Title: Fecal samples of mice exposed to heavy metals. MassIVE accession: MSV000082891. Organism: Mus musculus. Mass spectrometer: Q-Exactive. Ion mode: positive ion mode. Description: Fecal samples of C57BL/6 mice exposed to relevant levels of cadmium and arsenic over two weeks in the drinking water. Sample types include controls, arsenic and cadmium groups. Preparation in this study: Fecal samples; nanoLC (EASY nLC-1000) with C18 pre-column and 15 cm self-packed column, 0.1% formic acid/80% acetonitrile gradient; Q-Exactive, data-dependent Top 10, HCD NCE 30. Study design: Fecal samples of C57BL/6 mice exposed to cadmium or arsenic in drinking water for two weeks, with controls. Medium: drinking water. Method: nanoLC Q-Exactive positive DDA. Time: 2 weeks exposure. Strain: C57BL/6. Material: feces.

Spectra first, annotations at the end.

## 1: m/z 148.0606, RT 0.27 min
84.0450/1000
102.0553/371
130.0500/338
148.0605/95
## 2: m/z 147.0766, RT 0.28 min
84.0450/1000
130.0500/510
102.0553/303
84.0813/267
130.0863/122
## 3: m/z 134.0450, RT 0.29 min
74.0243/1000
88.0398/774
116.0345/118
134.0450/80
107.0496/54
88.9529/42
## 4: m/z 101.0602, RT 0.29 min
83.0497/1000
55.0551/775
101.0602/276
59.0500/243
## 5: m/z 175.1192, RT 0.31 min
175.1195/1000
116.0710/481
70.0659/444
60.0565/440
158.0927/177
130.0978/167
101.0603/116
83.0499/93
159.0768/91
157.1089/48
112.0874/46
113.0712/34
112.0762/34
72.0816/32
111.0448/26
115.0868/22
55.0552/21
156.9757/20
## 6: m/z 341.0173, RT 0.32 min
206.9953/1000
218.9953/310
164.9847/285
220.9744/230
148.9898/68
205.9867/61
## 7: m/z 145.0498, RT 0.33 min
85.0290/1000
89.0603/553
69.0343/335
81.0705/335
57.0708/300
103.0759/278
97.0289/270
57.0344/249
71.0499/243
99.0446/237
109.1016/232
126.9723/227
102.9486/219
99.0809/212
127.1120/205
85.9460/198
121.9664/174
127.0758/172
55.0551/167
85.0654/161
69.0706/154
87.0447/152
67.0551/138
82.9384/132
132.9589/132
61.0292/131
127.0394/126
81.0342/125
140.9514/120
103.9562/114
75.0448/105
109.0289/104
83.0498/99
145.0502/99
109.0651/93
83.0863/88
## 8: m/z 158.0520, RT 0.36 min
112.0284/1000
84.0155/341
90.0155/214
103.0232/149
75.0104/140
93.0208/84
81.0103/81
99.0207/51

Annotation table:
1 (148.0606): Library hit: glutamic acid; C5H9NO4; [M+H]+; NC(CCC(=O)O)C(=O)O. Class: Organic acids and derivatives > Carboxylic acids and derivatives.
Peak formulas, by exact mass: m/z 148.0605 C5H10NO4+ precursor | m/z 130.0500 C5H8NO3+ loss of H2O | m/z 102.0553 C4H8NO2+ loss of CH2O2 | m/z 84.0450 C4H6NO+ loss of CH2O2 + H2O
2 (147.0766): [M+H]+ of Glutamine (C5H10N2O3); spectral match. N=C(O)CCC(N)C(=O)O.
Peak formulas, by exact mass: m/z 130.0500 C5H8NO3+ loss of NH3 | m/z 102.0553 C4H8NO2+ loss of CH3NO | m/z 84.0450 C4H6NO+ loss of CH5NO2
3 (134.0450): C4H7NO4, seen as [M+H]+; assigned to Aspartic acid, NC(CC(=O)O)C(=O)O. Likely class: Carboxylic acids and derivatives. Estimated probability 0.96.
Peak formulas, by exact mass: m/z 134.0450 C4H8NO4+ precursor | m/z 116.0345 C4H6NO3+ loss of H2O | m/z 88.0398 C3H6NO2+ loss of CH2O2 | m/z 74.0243 C2H4NO2+ loss of C2H4O2
Structure candidates for C4H7NO4 [M+H]+, most likely first: Aspartic acid, NC(CC(=O)O)C(=O)O, p=0.96 | other, p=0.04
4 (101.0602): The ion is C5H9O2+. Likely class: Lactones.
Peak formulas, by exact mass: m/z 101.0602 C5H9O2+ precursor | m/z 83.0497 C5H7O+ loss of H2O | m/z 59.0500 C3H7O+ loss of C2H2O | m/z 55.0551 C4H7+ loss of CH2O2
5 (175.1192): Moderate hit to Arginine, N=C(N)NCCCC(N)C(=O)O; C6H14N4O2 as [M+H]+. The formula is firmer than the structure. (Organic acids and derivatives / Carboxylic acids and derivatives).
Peak formulas, by exact mass: m/z 175.1195 C6H15N4O2+ precursor | m/z 158.0927 C6H12N3O2+ loss of NH3 | m/z 157.1089 C6H13N4O+ loss of H2O | m/z 130.0978 C5H12N3O+ loss of CH3NO | m/z 116.0710 C5H10NO2+ loss of CH5N3 | m/z 115.0868 C5H11N2O+ loss of CH4N2O | m/z 113.0712 C5H9N2O+ loss of CH6N2O | m/z 112.0874 C5H10N3+ loss of CH5NO2 | m/z 72.0816 C4H10N+ | m/z 70.0659 C4H8N+
6 (341.0173): Unknown.
7 (145.0498): The ion is C6H9O4+.
Peak formulas, by exact mass: m/z 145.0502 C6H9O4+ precursor | m/z 127.0394 C6H7O3+ loss of H2O | m/z 109.0289 C6H5O2+ loss of 2 H2O | m/z 99.0446 C5H7O2+ loss of CH2O2 | m/z 97.0289 C5H5O2+ loss of CH4O2 | m/z 89.0603 C4H9O2+ loss of C2O2 | m/z 87.0447 C4H7O2+ loss of C2H2O2 | m/z 85.0290 C4H5O2+ loss of C2H4O2 | m/z 83.0498 C5H7O+ loss of CH2O3 | m/z 81.0342 C5H5O+ loss of CH2O2 + H2O | m/z 75.0448 C3H7O2+ loss of C3H2O2 | m/z 71.0499 C4H7O+ loss of C2H2O3 | m/z 69.0343 C4H5O+ loss of C2H4O3 | m/z 67.0551 C5H7+ loss of CH2O4 | m/z 61.0292 C2H5O2+ loss of C4H4O2 | m/z 57.0708 C4H9+ loss of C2O4 | m/z 57.0344 C3H5O+ loss of C3H4O3 | m/z 55.0551 C4H7+ loss of C2H2O4
8 (158.0520): Unknown.
